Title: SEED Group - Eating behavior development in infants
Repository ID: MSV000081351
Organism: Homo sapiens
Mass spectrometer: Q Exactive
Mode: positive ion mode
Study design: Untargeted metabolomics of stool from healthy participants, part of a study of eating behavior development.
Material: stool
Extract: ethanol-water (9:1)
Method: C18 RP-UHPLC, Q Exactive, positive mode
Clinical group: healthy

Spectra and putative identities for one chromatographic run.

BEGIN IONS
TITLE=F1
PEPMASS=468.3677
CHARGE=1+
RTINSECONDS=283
81.0699 28 C6H9+
95.0854 26 C7H11+
109.1012 47 C8H13+
145.1011 34 C11H13+
158.0812 19 C7H12NO3+
169.1009 17 C13H13+
171.1167 25 C13H15+
182.0549 50
195.0627 31
251.1795 26 C19H23+
253.1947 26 C19H25+
279.2107 18
297.2204 35
361.2887 24
379.2993 100 C27H39O+ loss of H11NO4
381.1879 44
397.3098 77 C27H41O2+ loss of H9NO3
415.3203 51 C27H43O3+ loss of 2 H2O + NH3
END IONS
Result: C27H50NO5+; most likely C27H46O5 as [M+NH4]+. No structure assigned. Class: Steroids and steroid derivatives. Confidence 0.93.

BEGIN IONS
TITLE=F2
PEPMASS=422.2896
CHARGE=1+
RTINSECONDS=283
81.0700 15 C6H9+
93.0697 9 C7H9+
95.0855 14 C7H11+
107.0851 9 C8H11+
109.1014 8 C8H13+
124.0394 15
125.0961 16 C8H13O+
133.1014 8
135.0805 9 C9H11O+
145.1009 11 C11H13+
227.2005 12 C14H27O2+
245.1530 17 C16H21O2+
309.1845 10 C21H25O2+
333.2213 13 C24H29O+ loss of H11NO4
351.2319 39 C24H31O2+ loss of H9NO3
369.2423 100 C24H33O3+ loss of 2 H2O + NH3
370.2443 8
387.2523 36 C24H35O4+ loss of H2O + NH3
END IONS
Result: C24H40NO5+; most likely C24H36O5 as [M+NH4]+. No structure assigned. Class: Steroids and steroid derivatives. Confidence 0.96.

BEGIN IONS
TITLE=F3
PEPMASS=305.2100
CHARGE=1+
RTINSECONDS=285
95.0854 5 C7H11+
107.0855 7 C8H11+
109.1012 7 C8H13+
149.0961 100 C10H13O+
150.0995 4
214.2164 9
END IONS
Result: C19H29O3+; most likely C19H28O3 as [M+H]+. No structure assigned. Confidence 0.93.
Possible structures for C19H28O3 [M+H]+ (probability): 0.15 Cc1cc(C)c2c(c1C)OC(C)(CCCC(C)C(=O)O)CC2 (in silico) | 0.85 none of these

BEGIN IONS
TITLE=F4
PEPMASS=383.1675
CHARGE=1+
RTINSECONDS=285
55.0547 4 C4H7+
79.0543 46 C6H7+
81.0699 5 C6H9+
83.0104 6 C2H4NaO2+
93.0698 60 C7H9+
95.0854 4 C7H11+
121.1011 100 C9H13+
122.1043 7
139.1117 4 C9H15O+
263.1244 13 C13H20NaO4+
322.1703 7
323.1461 73 C15H24NaO6+ loss of C2H4O2
323.1805 8
324.1496 7
383.1655 95 C17H28NaO8+ precursor
END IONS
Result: C17H28NaO8+; most likely C17H28O8 as [M+Na]+. No structure assigned. Class: Carboxylic acids and derivatives. Confidence 0.97.
Possible structures for C17H28O8 [M+Na]+ (probability): 0.06 4,6,8-triacetyloxynonan-2-yl acetate, CC(=O)OC(C)CC(CC(CC(C)OC(C)=O)OC(C)=O)OC(C)=O | 0.04 [(2R,3R,4R,5S)-3,4,5-triacetyloxynonan-2-yl] acetate, CCCCC(OC(C)=O)C(OC(C)=O)C(OC(C)=O)C(C)OC(C)=O | 0.90 none of these

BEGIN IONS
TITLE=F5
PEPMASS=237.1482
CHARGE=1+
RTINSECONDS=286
69.0701 8 C5H9+
79.0544 9 C6H7+
81.0700 8 C6H9+
91.0542 9 C7H7+
93.0698 27 C7H9+
105.0698 16 C8H9+
107.0855 25 C8H11+
117.0698 12 C9H9+
119.0854 19 C9H11+
121.0647 14 C8H9O+
121.1011 8 C9H13+
131.0854 21 C10H11+
133.1011 13
135.0803 11 C9H11O+
135.1167 38 C10H15+
159.1167 25 C12H15+ loss of C2H6O3
177.1273 100 C12H17O+ loss of C2H4O2
237.1478 29 C14H21O3+ precursor
END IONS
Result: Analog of Jasmonic acid (CCC=CCC1C(=O)CCC1CC(=O)O); mass difference +26.0157, +C2H2. Formula C14H20O3, [M+H]+. Treat the relationship as a lead only.

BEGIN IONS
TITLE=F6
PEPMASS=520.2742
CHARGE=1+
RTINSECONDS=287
81.0699 10 C6H9+
89.0597 19 C4H9O2+
91.0542 11 C7H7+
105.0698 13 C8H9+
117.0697 17 C9H9+
119.0855 12 C9H11+
129.0699 14 C10H9+
133.1011 11
143.0855 23 C11H11+
145.1011 100 C11H13+
157.1012 11 C12H13+
159.1168 10 C12H15+
161.1326 9 C12H17+
171.1381 10 C10H19O2+
185.1324 51 C14H17+
203.1429 58 C14H19O+
263.1639 10 C16H23O3+
323.1845 9 C18H27O5+
END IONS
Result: C24H42NO11+; most likely C24H38O11 as [M+NH4]+. No structure assigned. Confidence 0.93.

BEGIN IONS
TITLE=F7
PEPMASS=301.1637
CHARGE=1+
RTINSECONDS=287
55.0547 8 C4H7+
79.0543 67 C6H7+
89.0597 9 C4H9O2+
91.0542 4 C7H7+
93.0698 85 C7H9+
121.1011 100 C9H13+
122.1044 6
133.0857 4
END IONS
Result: C15H25O6+; most likely C15H24O6 as [M+H]+. No structure assigned. Confidence 0.90.

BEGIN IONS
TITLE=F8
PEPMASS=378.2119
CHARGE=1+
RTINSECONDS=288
79.0544 39 C6H7+
93.0698 47 C7H9+
121.1011 100 C9H13+
122.1044 5
237.1485 5 C14H21O3+
241.1433 4 C13H21O4+
301.1637 7 C15H25O6+ loss of C2H7NO2
319.1511 7
END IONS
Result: C17H32NO8+; most likely C17H28O8 as [M+NH4]+. No structure assigned. Class: Carboxylic acids and derivatives. Confidence 0.99.
Possible structures for C17H28O8 [M+NH4]+ (probability): 0.21 4,6,8-triacetyloxynonan-2-yl acetate, CC(=O)OC(C)CC(CC(CC(C)OC(C)=O)OC(C)=O)OC(C)=O | 0.14 [5-acetyloxy-3,3-bis(2-acetyloxyethyl)pentyl] acetate, CC(=O)OCCC(CCOC(C)=O)(CCOC(C)=O)CCOC(C)=O | 0.06 [(2R,3R,4R,5S)-3,4,5-triacetyloxynonan-2-yl] acetate, CCCCC(OC(C)=O)C(OC(C)=O)C(OC(C)=O)C(C)OC(C)=O | 0.59 none of these

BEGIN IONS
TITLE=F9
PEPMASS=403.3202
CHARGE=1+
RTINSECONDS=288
81.0700 32 C6H9+
83.0857 28 C6H11+
93.0698 26 C7H9+
95.0854 46 C7H11+
107.0855 25 C8H11+
109.1012 24 C8H13+
121.1010 39 C9H13+
129.0909 27 C7H13O2+
133.1011 30
135.1165 27 C10H15+
145.1012 40 C11H13+
147.1167 27 C11H15+
159.1168 30 C12H15+
161.1323 26 C12H17+
253.1948 27
278.1739 27
367.2964 22
385.3098 100 C26H41O2+ loss of H2O
END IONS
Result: The ion is C26H43O3+. Class: Steroids and steroid derivatives. Confidence 1.00.

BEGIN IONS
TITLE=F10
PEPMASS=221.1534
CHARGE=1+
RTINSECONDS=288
79.0543 44 C6H7+
81.0700 36 C6H9+
90.9766 60
93.0698 83 C7H9+
95.0854 36 C7H11+
98.9753 53
105.0698 36 C8H9+
109.0647 100 C7H9O+
116.9858 63
121.1011 50 C9H13+
134.9964 60
161.1325 32 C12H17+ loss of C2H4O2
174.9848 81
175.1480 37 C13H19+ loss of CH2O2
185.1323 54 C14H17+ loss of 2 H2O
198.0007 34
203.1429 60 C14H19O+ loss of H2O
221.1533 55 C14H21O2+ precursor
END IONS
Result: The ion is C14H21O2+. Confidence 1.00.

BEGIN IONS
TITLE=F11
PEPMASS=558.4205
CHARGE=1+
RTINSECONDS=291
57.0339 9 C3H5O+
59.0495 100 C3H7O+
115.0753 6 C6H11O2+
117.0909 36 C6H13O2+
175.1328 14 C9H19O3+
233.1746 4 C12H25O4+
END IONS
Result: [M+NH4]+ of C27H56O10: PPG (9), CC(O)COC(C)COC(C)COC(C)COC(C)COC(C)COC(C)COC(C)COC(C)CO. Class: Organooxygen compounds. Confidence 0.97.
Possible structures for C27H56O10 [M+NH4]+ (probability): 0.97 PPG (9), CC(O)COC(C)COC(C)COC(C)COC(C)COC(C)COC(C)COC(C)COC(C)CO | 0.03 none of these

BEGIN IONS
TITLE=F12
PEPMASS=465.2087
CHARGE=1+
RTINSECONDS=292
81.0699 12 C6H9+
91.0542 9 C7H7+
93.0698 9 C7H9+
95.0854 11 C7H11+
105.0699 9 C8H9+
107.0855 8 C8H11+
119.0855 19 C9H11+
145.1011 18 C11H13+
147.1167 8 C11H15+
159.1170 10 C12H15+
161.1321 10 C12H17+
185.1325 8 C14H17+
227.2003 10 C14H27O2+
285.1458 15 C16H22NaO3+
345.1675 31
405.1881 59 C20H30NaO7+ loss of C2H4O2
429.2981 8
465.2085 100 C22H34NaO9+ precursor
END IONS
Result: C22H34NaO9+; most likely C22H34O9 as [M+Na]+. No structure assigned. Confidence 0.95.

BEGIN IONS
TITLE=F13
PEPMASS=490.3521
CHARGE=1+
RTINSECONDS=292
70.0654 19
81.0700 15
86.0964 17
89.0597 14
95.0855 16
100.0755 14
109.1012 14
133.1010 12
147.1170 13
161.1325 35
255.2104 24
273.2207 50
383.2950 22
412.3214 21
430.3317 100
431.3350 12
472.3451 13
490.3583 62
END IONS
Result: Unassigned.

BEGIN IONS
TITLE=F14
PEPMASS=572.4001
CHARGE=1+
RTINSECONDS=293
59.0495 91 C3H7O+
89.0596 4 C4H9O2+
103.0752 17 C5H11O2+
117.0909 8 C6H13O2+
131.0702 100 C6H11O3+
189.1120 4 C9H17O4+
END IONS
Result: C27H58NO11+; most likely C27H54O11 as [M+NH4]+. No structure assigned. Confidence 0.98.
Possible structures for C27H54O11 [M+NH4]+ (probability): 0.10 CC(O)COC(C)COC(C)COC(C)COC(C)COC(C)COC(C)COC(C)COC(C)C(=O)O (in silico) | 0.08 CC(O)COC(C)COC(C)COC(C)C(=O)OC(C)COC(C)COC(C)COC(C)COC(C)CO | 0.07 CC(O)COC(C)COC(C)COC(C)COC(C)COC(C)COC(C)COC(C)COCCC(=O)O | 0.75 none of these

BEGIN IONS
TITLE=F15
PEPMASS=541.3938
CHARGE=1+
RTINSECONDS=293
57.0339 11 C3H5O+
59.0495 100 C3H7O+
70.0654 5
81.0699 4
89.0597 8
115.0753 8 C6H11O2+
117.0909 33 C6H13O2+
133.0858 5
150.0913 4
175.1328 9 C9H19O3+
225.1851 4
439.2958 5
457.3058 9
END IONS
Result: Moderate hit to PPG (9), CC(O)COC(C)COC(C)COC(C)COC(C)COC(C)COC(C)COC(C)COC(C)CO; C27H56O10 as [M+H]+. The formula is firmer than the structure. Compound class: Organooxygen compounds.

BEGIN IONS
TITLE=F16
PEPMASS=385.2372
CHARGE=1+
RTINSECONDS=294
81.0700 27 C6H9+
87.0441 33 C4H7O2+
93.0699 28 C7H9+
95.0854 28 C7H11+
107.0854 31 C8H11+
121.0647 100 C8H9O+
135.0804 51 C9H11O+
147.0804 61 C10H11O+
147.1167 29 C11H15+
161.1324 24 C12H17+
173.0961 52 C12H13O+
177.1272 41 C12H17O+
186.1490 28
187.1479 33 C14H19+
207.1015 66 C12H15O3+
321.2212 32 C23H29O+ loss of CH2O2 + H2O
349.2175 29 C24H29O2+ loss of 2 H2O
367.2278 60 C24H31O3+ loss of H2O
END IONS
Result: The ion is C24H33O4+. Class: Steroids and steroid derivatives. Confidence 1.00.

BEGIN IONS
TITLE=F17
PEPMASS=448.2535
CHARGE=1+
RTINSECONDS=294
81.0700 4 C6H9+
91.0541 15 C7H7+
93.0698 6 C7H9+
105.0698 13 C8H9+
107.0855 4 C8H11+
119.0854 15 C9H11+
121.1011 5 C9H13+
131.0855 11 C10H11+
133.1011 100
134.1044 5
145.1010 7 C11H13+
147.1167 4 C11H15+
149.1326 5 C11H17+
173.1324 26 C13H17+
191.1429 28 C13H19O+
251.1637 11 C15H23O3+
311.1847 5
END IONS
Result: Level 3: related to the [M+NH4]+ ion of a known compound, CC(=O)CCC1=C(C)C(OC2OC(CO)C(O)C(O)C2O)C(O)CC1(C)C, with +C2H2O (+42.0106 Da). Ion C21H38NO9+, neutral C21H34O9. The scaffold is a hypothesis.

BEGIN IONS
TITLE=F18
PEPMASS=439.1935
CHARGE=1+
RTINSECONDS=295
81.0701 7 C6H9+
93.0699 12 C7H9+
95.0856 7 C7H11+
105.0697 6 C8H9+
107.0855 12 C8H11+
117.0698 8 C9H9+
119.0855 11 C9H11+
121.1011 10 C9H13+
131.0855 11 C10H11+
133.1012 11
135.1169 11 C10H15+
159.1168 47 C12H15+
177.1274 27 C12H17O+
237.1481 6 C14H21O3+
259.1302 13 C14H20NaO3+
319.1516 32 C16H24NaO5+
379.1727 68 C18H28NaO7+ loss of C2H4O2
439.1927 100 C20H32NaO9+ precursor
END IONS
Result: C20H32NaO9+; most likely C20H32O9 as [M+Na]+. No structure assigned. Class: Carboxylic acids and derivatives. Confidence 0.97.

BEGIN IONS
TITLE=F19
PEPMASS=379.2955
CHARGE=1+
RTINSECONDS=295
67.0546 13 C5H7+
71.0494 8 C4H7O+
72.0810 68 C4H10N+
79.0544 7 C6H7+
81.0700 19 C6H9+
93.0699 21 C7H9+
95.0855 18 C7H11+
109.1011 10 C8H13+
121.1011 41 C9H13+
122.1045 12
139.1116 13 C9H15O+
177.1274 9 C12H17O+
245.1898 7 C17H25O+
319.1513 13
344.2584 16 C22H34NO2+ loss of H2O + NH3
361.2850 19 C22H37N2O2+ loss of H2O
362.2677 16 C22H36NO3+ loss of NH3
379.2956 100 C22H39N2O3+ precursor
END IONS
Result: C22H39N2O3+; most likely C22H38N2O3 as [M+H]+. No structure assigned. Confidence 0.75.

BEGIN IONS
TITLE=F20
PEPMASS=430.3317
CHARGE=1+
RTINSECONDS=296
84.0807 5 C5H10N+
112.0756 15 C6H10NO+
119.0855 4 C9H11+
137.0459 6
161.1326 6 C12H17+
271.2057 5 C19H27O+
412.3212 100 C27H42NO2+ loss of H2O
413.3241 12
430.3334 14 C27H44NO3+ precursor
END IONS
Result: The ion is C27H44NO3+. Class: Steroids and steroid derivatives. Confidence 1.00.
